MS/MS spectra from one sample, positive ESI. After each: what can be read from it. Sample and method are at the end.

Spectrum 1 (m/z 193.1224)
81.0696:1 93.0696:3[C7H9+] 95.0490:1 95.0851:1 97.0642:1 105.0698:2 107.0853:8[C8H11+ (C4H6O2 lost)] 109.0646:5[C7H9O+ (C5H8O lost)] 109.1009:6[C8H13+ (C4H4O2 lost)] 119.0854:6[C9H11+ (C3H6O2 lost)] 121.1010:3[C9H13+ (C3H4O2 lost)] 123.0803:11[C8H11O+ (C4H6O lost)] 123.1166:11[C9H15+ (C3H2O2 lost)] 133.0650:2 133.1010:9[C10H13+ (C2H4O2 lost)] 135.0802:9[C9H11O+ (C3H6O lost)] 136.0882:7[C9H12O+•] 137.0594:2 137.0960:2 137.1323:2 147.0804:3[C10H11O+ (C2H6O lost)] 147.1167:13[C11H15+ (CH2O2 lost)] 149.0965:1 149.1319:2 151.0753:5[C9H11O2+ (C3H6 lost)] 151.1116:63[C10H15O+ (C2H2O lost)] 157.1010:4[C12H13+ (2 H2O lost)] 160.0886:2 165.0908:2 165.1272:6[C11H17O+ (CO lost)] 175.0750:4 175.1116:21[C12H15O+ (H2O lost)] 193.1222:100[C12H17O2+ precursor]
Result: The ion is C12H17O2+. Estimated probability 1.00. RT = 9.2 min

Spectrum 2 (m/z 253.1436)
97.0641:9[C6H9O+] 107.0853:20[C8H11+] 109.0648:10[C7H9O+] 111.0434:8[C6H7O2+] 111.0803:12[C7H11O+] 113.0594:17[C6H9O2+] 119.0849:9[C9H11+] 121.1006:8[C9H13+] 123.0418:15 123.0803:18[C8H11O+] 133.1013:12[C10H13+] 135.0804:26[C9H11O+] 137.0597:16[C8H9O2+] 139.0749:8[C8H11O2+] 147.1167:16[C11H15+] 149.0960:24[C10H13O+] 151.0744:9[C9H11O2+] 151.1116:18[C10H15O+] 153.0910:33[C9H13O2+] 157.1007:9[C12H13+ (C2H8O4 lost)] 171.1158:8[C13H15+ (CH6O4 lost)] 175.1116:52[C12H15O+ (C2H6O3 lost)] 177.0917:16 181.0838:33 189.1273:17[C13H17O+ (CH2O2 + H2O lost)] 193.0852:9[C11H13O3+ (C3H8O lost)] 193.1222:100[C12H17O2+ (C2H4O2 lost)] 195.1016:42[C11H15O3+ (C3H6O lost)] 199.1108:8[C14H15O+ (3 H2O lost)] 207.1005:8[C12H15O3+ (C2H6O lost)] 207.1376:19[C13H19O2+ (CH2O2 lost)] 208.0967:9 211.1107:8 217.1219:31[C14H17O2+ (2 H2O lost)] 225.1261:7 235.1310:26
Result: The ion is C14H21O4+. Estimated probability 0.99. RT = 9.2 min

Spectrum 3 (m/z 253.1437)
93.0699:5[C7H9+] 95.0854:5[C7H11+] 97.0647:5[C6H9O+] 99.0439:5[C5H7O2+] 107.0852:12[C8H11+] 109.0645:7[C7H9O+] 109.1008:5[C8H13+] 111.0801:11[C7H11O+] 113.0594:100[C6H9O2+] 119.0851:7[C9H11+] 121.1009:7[C9H13+] 123.0801:31[C8H11O+] 125.0595:21[C7H9O2+] 133.1011:9[C10H13+] 135.0803:15[C9H11O+] 137.0594:13[C8H9O2+] 137.0961:8[C9H13O+] 147.1163:9[C11H15+] 149.0959:14[C10H13O+] 151.1115:8[C10H15O+] 153.0529:5 153.0910:14[C9H13O2+] 161.0953:6[C11H13O+ (C3H8O3 lost)] 165.0905:7[C10H13O2+ (C4H8O2 lost)] 175.1115:17[C12H15O+ (C2H6O3 lost)] 177.0902:12[C11H13O2+ (C3H8O2 lost)] 189.1272:31[C13H17O+ (CH2O2 + H2O lost)] 193.1219:18[C12H17O2+ (C2H4O2 lost)] 195.1014:22[C11H15O3+ (C3H6O lost)] 207.1022:7 207.1358:23 208.0972:6 211.1125:6 217.1214:14[C14H17O2+ (2 H2O lost)] 225.1278:5 235.1313:42[C14H19O3+ (H2O lost)]
Result: The ion is C14H21O4+. Estimated probability 0.99. RT = 9.0 min

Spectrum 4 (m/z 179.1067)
93.0696:2 95.0853:4[C7H11+ (C4H4O2 lost)] 105.0697:2 107.0853:4[C8H11+ (C3H4O2 lost)] 109.0646:4[C7H9O+ (C4H6O lost)] 109.1009:7[C8H13+ (C3H2O2 lost)] 119.0853:5[C9H11+ (C2H4O2 lost)] 121.0646:7[C8H9O+ (C3H6O lost)] 123.0437:2 123.0802:2 123.1167:6[C9H15+ (C2O2 lost)] 133.1010:10[C10H13+ (CH2O2 lost)] 136.0883:2 137.0596:4[C8H9O2+ (C3H6 lost)] 137.0959:86[C9H13O+ (C2H2O lost)] 143.0855:2 151.1116:10[C10H15O+ (CO lost)] 161.0960:17[C11H13O+ (H2O lost)] 179.1064:100[C11H15O2+ precursor]
Result: The ion is C11H15O2+. Likely class: Organooxygen compounds. Estimated probability 1.00. RT = 8.9 min

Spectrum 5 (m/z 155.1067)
67.0540:7[C5H7+ (C4H8O2 lost)] 81.0695:4 85.0282:2 93.0696:3 95.0490:2 95.0853:59[C7H11+ (C2H4O2 lost)] 97.0645:20[C6H9O+ (C3H6O lost)] 99.0440:2 107.0853:5[C8H11+ (CH4O2 lost)] 109.0646:6[C7H9O+ (C2H6O lost)] 109.1010:100[C8H13+ (CH2O2 lost)] 113.0593:2 119.0851:4 137.0960:81[C9H13O+ (H2O lost)] 153.0698:2 155.1065:68[C9H15O2+ precursor]
Result: C9H15O2+; most likely C9H14O2 as [M+H]+. No structure assigned. Estimated probability 0.95. RT = 9.0 min.
Chance of each structure for C9H14O2 [M+H]+: 0.43 2-nonen-4-olide, CCCCCC1C=CC(=O)O1 | 0.05 2-butan-2-yl-2,3-dihydropyran-6-one, CCC(C)C1CC=CC(=O)O1 | 0.03 2-butyl-3-methyl-2H-furan-5-one, CCCCC1OC(=O)C=C1C | 0.49 something else

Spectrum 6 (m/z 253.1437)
97.0643:4[C6H9O+] 99.0437:4 107.0854:10[C8H11+] 109.0644:9[C7H9O+] 109.1009:4 111.0802:9[C7H11O+] 113.0594:100[C6H9O2+] 119.0850:6[C9H11+] 121.1008:10[C9H13+] 123.0802:28[C8H11O+] 125.0596:21[C7H9O2+] 133.1009:9[C10H13+] 135.0803:23[C9H11O+] 137.0596:12[C8H9O2+] 137.0961:6[C9H13O+] 147.0809:5[C10H11O+] 147.1165:8[C11H15+] 149.0959:21[C10H13O+] 151.1113:8[C10H15O+] 153.0529:4 153.0909:11[C9H13O2+] 161.0962:8[C11H13O+ (C3H8O3 lost)] 161.1316:6[C12H17+ (C2H4O4 lost)] 175.1118:14[C12H15O+ (C2H6O3 lost)] 177.0913:9[C11H13O2+ (C3H8O2 lost)] 179.1057:4 189.1272:32[C13H17O+ (CH2O2 + H2O lost)] 193.0868:4 193.1216:21[C12H17O2+ (C2H4O2 lost)] 195.1010:16[C11H15O3+ (C3H6O lost)] 207.1357:37 208.0965:3 217.1222:16[C14H17O2+ (2 H2O lost)] 225.1271:4 235.1311:48 253.1404:40[C14H21O4+ precursor]
Result: The ion is C14H21O4+. Estimated probability 0.99. RT = 9.0 min

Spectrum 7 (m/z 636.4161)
55.0805:4 61.0504:3 73.0283:5[C3H5O2+] 87.0439:18[C4H7O2+] 89.0594:100[C4H9O2+] 99.0801:32[C6H11O+] 107.0700:11[C4H11O3+] 117.9012:4 129.8536:4 131.0697:6[C6H11O3+] 133.0856:83[C6H13O3+] 143.1062:7[C8H15O2+] 161.0274:3 177.1116:11[C8H17O4+] 209.9086:4 295.2119:4 296.1638:4 318.1448:4 408.1959:4 603.1152:4
Result: C28H62NO14+; most likely C28H58O14 as [M+NH4]+. No structure assigned. Estimated probability 0.95. RT = 8.9 min

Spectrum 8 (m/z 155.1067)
67.0540:5[C5H7+ (C4H8O2 lost)] 71.0490:1 81.0696:2 85.0283:2 85.0647:1 93.0698:2 95.0490:2 95.0853:40[C7H11+ (C2H4O2 lost)] 97.0646:13[C6H9O+ (C3H6O lost)] 99.0440:2 107.0853:3[C8H11+ (CH4O2 lost)] 109.0645:6[C7H9O+ (C2H6O lost)] 109.1010:58[C8H13+ (CH2O2 lost)] 111.0803:3[C7H11O+ (C2H4O lost)] 113.0597:4[C6H9O2+ (C3H6 lost)] 113.0958:3[C7H13O+ (C2H2O lost)] 119.0855:2[C9H11+ (2 H2O lost)] 137.0602:2 137.0961:51[C9H13O+ (H2O lost)] 153.0697:2 155.1066:100[C9H15O2+ precursor]
Result: C9H15O2+; most likely C9H14O2 as [M+H]+. No structure assigned. Estimated probability 0.87. RT = 9.0 min

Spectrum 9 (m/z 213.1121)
111.0803:3 121.1011:4[C9H13+ (C2H4O4 lost)] 123.0801:2 149.0961:100[C10H13O+ (CH2O2 + H2O lost)] 153.0907:3 157.1011:5 171.1167:3 177.0910:6[C11H13O2+ (2 H2O lost)] 185.0959:6 185.1323:4 195.1015:28[C11H15O3+ (H2O lost)] 198.1035:2
Result: C11H17O4+; most likely C11H16O4 as [M+H]+. No structure assigned. Estimated probability 0.89. RT = 8.8 min.
Chance of each structure for C11H16O4 [M+H]+: 0.16 Dehydro-piliformic-acid, C=CCCCC=C(C(=O)O)C(C)C(=O)O | 0.04 3,4-Methyleneazelaic acid, C=C(CCCCC(=O)O)C(=C)CC(=O)O | 0.80 something else

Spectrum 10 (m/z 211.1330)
69.0696:3 97.0646:2 107.0854:6[C8H11+] 109.0648:3 109.1010:4 111.0803:2 113.0597:2 115.0752:4[C6H11O2+ (C6H8O lost)] 119.0854:8[C9H11+ (C3H8O3 lost)] 121.1010:4[C9H13+ (C3H6O3 lost)] 123.0803:11[C8H11O+ (C4H8O2 lost)] 123.1168:9[C9H15+ (C3H4O3 lost)] 133.1011:4 147.1169:20[C11H15+ (CH2O2 + H2O lost)] 151.1117:100[C10H15O+ (C2H4O2 lost)] 165.0912:4 165.1274:9[C11H17O+ (CH2O2 lost)] 175.1117:10[C12H15O+ (2 H2O lost)] 193.1222:13[C12H17O2+ (H2O lost)] 211.1329:5[C12H19O3+ precursor]
Result: C12H19O3+; most likely C12H18O3 as [M+H]+. No structure assigned. Estimated probability 0.90. RT = 9.2 min.
Chance of each structure for C12H18O3 [M+H]+: 0.18 Jasmonic acid, CCC=CCC1C(=O)CCC1CC(=O)O | 0.09 CCCc1oc(CCC(=O)O)c(C)c1C (in silico) | 0.73 something else

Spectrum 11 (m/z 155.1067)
57.0696:3[C4H9+ (C5H6O2 lost)] 67.0539:1[C5H7+ (C4H8O2 lost)] 81.0696:1[C6H9+ (C3H6O2 lost)] 85.0281:5[C4H5O2+ (C5H10 lost)] 93.0698:1[C7H9+ (C2H6O2 lost)] 95.0489:1[C6H7O+ (C3H8O lost)] 95.0852:4[C7H11+ (C2H4O2 lost)] 97.0645:2[C6H9O+ (C3H6O lost)] 99.0438:5[C5H7O2+ (C4H8 lost)] 107.0853:1[C8H11+ (CH4O2 lost)] 109.0646:3[C7H9O+ (C2H6O lost)] 109.1009:14[C8H13+ (CH2O2 lost)] 111.0800:2[C7H11O+ (C2H4O lost)] 113.0594:1[C6H9O2+ (C3H6 lost)] 113.0961:1[C7H13O+ (C2H2O lost)] 119.0851:1 137.0595:2 137.0960:4[C9H13O+ (H2O lost)] 153.0696:1 155.1064:100[C9H15O2+ precursor]
Result: C9H15O2+; most likely C9H14O2 as [M+H]+. No structure assigned. Estimated probability 0.98. RT = 9.2 min.
Chance of each structure for C9H14O2 [M+H]+: 0.21 CC1=C(O)C(=O)CC(C)(C)C1 | 0.13 CC1=CC(=O)OC1C(C)(C)C (in silico) | 0.05 Levodione, CC1CC(=O)CC(C)(C)C1=O | 0.04 2-nonen-4-olide, CCCCCC1C=CC(=O)O1 | 0.04 2,5,5-trimethylcyclohexane-1,3-dione, CC1C(=O)CC(C)(C)CC1=O | 0.53 something else

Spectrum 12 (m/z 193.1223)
81.0700:2 85.0646:2 93.0697:3 95.0491:2 95.0856:2 97.0647:2 105.0695:5[C8H9+ (C4H8O2 lost)] 107.0853:14[C8H11+ (C4H6O2 lost)] 109.0645:10[C7H9O+ (C5H8O lost)] 109.1009:9[C8H13+ (C4H4O2 lost)] 119.0851:10[C9H11+ (C3H6O2 lost)] 121.1007:4[C9H13+ (C3H4O2 lost)] 123.0439:2 123.0803:19[C8H11O+ (C4H6O lost)] 123.1166:18[C9H15+ (C3H2O2 lost)] 133.0648:3 133.1010:15[C10H13+ (C2H4O2 lost)] 135.0803:21[C9H11O+ (C3H6O lost)] 136.0881:4 137.0596:2 137.0963:4[C9H13O+ (C3H4O lost)] 137.1320:3 147.0804:8[C10H11O+ (C2H6O lost)] 147.1168:21[C11H15+ (CH2O2 lost)] 149.1321:3 151.0754:10[C9H11O2+ (C3H6 lost)] 151.1116:92[C10H15O+ (C2H2O lost)] 157.1012:6[C12H13+ (2 H2O lost)] 161.0966:2 165.0909:4[C10H13O2+ (C2H4 lost)] 165.1275:9[C11H17O+ (CO lost)] 175.0755:8 175.1116:33[C12H15O+ (H2O lost)] 178.0779:4 193.1220:100[C12H17O2+ precursor]
Result: The ion is C12H17O2+. Estimated probability 1.00. RT = 9.2 min

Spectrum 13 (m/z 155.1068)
57.0702:2[C4H9+ (C5H6O2 lost)] 67.0543:2[C5H7+ (C4H8O2 lost)] 71.0492:1[C4H7O+ (C5H8O lost)] 79.0542:1[C6H7+ (C3H8O2 lost)] 81.0697:2[C6H9+ (C3H6O2 lost)] 85.0280:5[C4H5O2+ (C5H10 lost)] 85.0646:1[C5H9O+ (C4H6O lost)] 86.0173:1 93.0701:1[C7H9+ (C2H6O2 lost)] 95.0489:2[C6H7O+ (C3H8O lost)] 95.0852:7[C7H11+ (C2H4O2 lost)] 97.0645:3[C6H9O+ (C3H6O lost)] 99.0438:5[C5H7O2+ (C4H8 lost)] 107.0856:1[C8H11+ (CH4O2 lost)] 109.0644:8[C7H9O+ (C2H6O lost)] 109.1009:19[C8H13+ (CH2O2 lost)] 111.0803:3[C7H11O+ (C2H4O lost)] 113.0597:1[C6H9O2+ (C3H6 lost)] 113.0959:1[C7H13O+ (C2H2O lost)] 113.9636:1 119.0851:1[C9H11+ (2 H2O lost)] 127.0752:1[C7H11O2+ (C2H4 lost)] 129.0699:1 131.9743:2 137.0596:4 137.0959:9[C9H13O+ (H2O lost)] 153.0691:3 155.1064:100[C9H15O2+ precursor]
Result: C9H15O2+; most likely C9H14O2 as [M+H]+. No structure assigned. Estimated probability 0.85. RT = 9.2 min

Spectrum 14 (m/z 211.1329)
69.0697:2 97.0647:3 107.0854:7[C8H11+] 109.0646:3 109.1012:4[C8H13+] 111.0803:2 113.0597:3 115.0753:5[C6H11O2+ (C6H8O lost)] 119.0854:9[C9H11+ (C3H8O3 lost)] 121.1012:4 123.0804:11[C8H11O+ (C4H8O2 lost)] 123.1167:10[C9H15+ (C3H4O3 lost)] 133.1013:4 137.0960:2 147.1169:21[C11H15+ (CH2O2 + H2O lost)] 151.1118:100[C10H15O+ (C2H4O2 lost)] 153.0911:3 165.1274:9[C11H17O+ (CH2O2 lost)] 175.1117:11[C12H15O+ (2 H2O lost)] 193.1223:13[C12H17O2+ (H2O lost)] 211.1329:5[C12H19O3+ precursor]
Result: C12H19O3+; most likely C12H18O3 as [M+H]+. No structure assigned. Estimated probability 0.90. RT = 9.2 min.
Chance of each structure for C12H18O3 [M+H]+: 0.18 Jasmonic acid, CCC=CCC1C(=O)CCC1CC(=O)O | 0.09 CCCc1oc(CCC(=O)O)c(C)c1C (in silico) | 0.73 something else

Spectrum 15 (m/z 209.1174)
85.0282:5[C4H5O2+] 93.0696:2 105.0695:2 107.0854:21[C8H11+] 109.0647:23[C7H9O+] 111.0438:3 113.0596:5[C6H9O2+ (C6H8O lost)] 121.1011:18[C9H13+ (C3H4O3 lost)] 123.0804:100[C8H11O+ (C4H6O2 lost)] 125.0598:2 125.0959:12[C8H13O+ (C4H4O2 lost)] 131.0856:4[C10H11+ (C2H6O3 lost)] 133.0644:3 135.0804:5[C9H11O+ (C3H6O2 lost)] 135.1169:6[C10H15+ (C2H2O3 lost)] 139.1117:87[C9H15O+ (C3H2O2 lost)] 145.1010:4[C11H13+ (CH2O2 + H2O lost)] 149.0961:42[C10H13O+ (C2H4O2 lost)] 151.0753:63[C9H11O2+ (C3H6O lost)] 153.0914:2 163.1117:17[C11H15O+ (CH2O2 lost)] 167.1066:38[C10H15O2+ (C2H2O lost)] 173.0956:2 191.1066:21[C12H15O2+ (H2O lost)] 191.1422:3 209.1171:32[C12H17O3+ precursor]
Result: The ion is C12H17O3+. Estimated probability 1.00. RT = 8.9 min

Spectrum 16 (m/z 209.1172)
93.0696:7[C7H9+] 95.0850:10[C7H11+] 107.0852:25[C8H11+] 109.0645:23[C7H9O+] 109.1009:19[C8H13+] 111.0440:11[C6H7O2+ (C6H10O lost)] 111.0802:10[C7H11O+ (C5H6O2 lost)] 113.0595:9[C6H9O2+ (C6H8O lost)] 121.0652:7[C8H9O+ (C4H8O2 lost)] 121.1009:34[C9H13+ (C3H4O3 lost)] 123.0802:72[C8H11O+ (C4H6O2 lost)] 125.0959:15[C8H13O+ (C4H4O2 lost)] 133.1009:8[C10H13+ (C2H4O3 lost)] 135.0803:31[C9H11O+ (C3H6O2 lost)] 135.1164:20[C10H15+ (C2H2O3 lost)] 137.0957:12[C9H13O+ (C3H4O2 lost)] 137.1324:33[C10H17+ (C2O3 lost)] 139.1116:71[C9H15O+ (C3H2O2 lost)] 145.1009:17[C11H13+ (CH2O2 + H2O lost)] 149.0960:54[C10H13O+ (C2H4O2 lost)] 149.1319:9 151.0752:72[C9H11O2+ (C3H6O lost)] 151.1108:10[C10H15O+ (C2H2O2 lost)] 153.0558:7 153.0908:40[C9H13O2+ (C3H4O lost)] 163.0761:7 163.1116:48[C11H15O+ (CH2O2 lost)] 165.1275:12[C11H17O+ (CO2 lost)] 167.1065:39[C10H15O2+ (C2H2O lost)] 173.1324:15 181.0993:8 191.0710:8 191.1067:35[C12H15O2+ (H2O lost)] 191.1427:71 194.1083:9 209.1156:100[C12H17O3+ precursor]
Result: The ion is C12H17O3+. Estimated probability 1.00. RT = 9.0 min

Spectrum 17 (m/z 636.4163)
81.0695:7[C6H9+] 87.0439:12[C4H7O2+] 89.0594:93[C4H9O2+] 99.0801:12[C6H11O+] 107.0701:7[C4H11O3+] 131.0702:5[C6H11O3+] 133.0858:100[C6H13O3+] 143.1065:4[C8H15O2+] 151.0965:5[C6H15O4+] 177.1118:7[C8H17O4+] 195.1232:2 231.1594:2
Result: C28H62NO14+; most likely C28H58O14 as [M+NH4]+. No structure assigned. Estimated probability 0.98. RT = 9.0 min

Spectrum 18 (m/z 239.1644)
89.0595:15 95.0857:7[C7H11+] 97.0650:7[C6H9O+] 109.0651:8[C7H9O+] 109.1017:10[C8H13+] 111.0441:11[C6H7O2+] 111.0806:8[C7H11O+] 113.0596:15[C6H9O2+] 119.0855:7[C9H11+] 121.1009:27[C9H13+] 123.0803:100[C8H11O+] 133.1019:8 135.0810:8[C9H11O+] 137.0966:11[C9H13O+] 139.0756:8[C8H11O2+] 141.0911:12[C8H13O2+ (C6H10O lost)] 147.1176:9 157.1025:9 161.0955:18[C11H13O+ (C3H10O2 lost)] 163.1117:22[C11H15O+ (C3H8O2 lost)] 165.0923:8 175.1112:11[C12H15O+ (C2H8O2 lost)] 179.1065:21[C11H15O2+ (C3H8O lost)] 181.0861:34[C10H13O3+ (C4H10 lost)] 181.1225:8[C11H17O2+ (C3H6O lost)] 193.1022:9 193.1222:24[C12H17O2+ (C2H6O lost)] 203.1059:11 203.1447:8 211.1130:10 211.1491:7 221.1159:32 221.1339:8 221.1512:12 224.1202:7 239.1638:25[C14H23O3+ precursor]
Result: C14H23O3+; most likely C14H22O3 as [M+H]+. No structure assigned. Estimated probability 0.92. RT = 9.0 min

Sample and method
Mass spectrometer: LTQ Orbitrap Elite
Study design: Non-targeted LC-MS/MS of the exometabolome of an Ostreopsis dinoflagellate culture. Supernatant was extracted on PPL cartridges at pH 2 and pH 8 and compared with blanks and a palytoxin standard.
Run type: blank
Project: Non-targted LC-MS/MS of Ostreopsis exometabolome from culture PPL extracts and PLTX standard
Tags: Ostreopsis, DOM, exometabolome
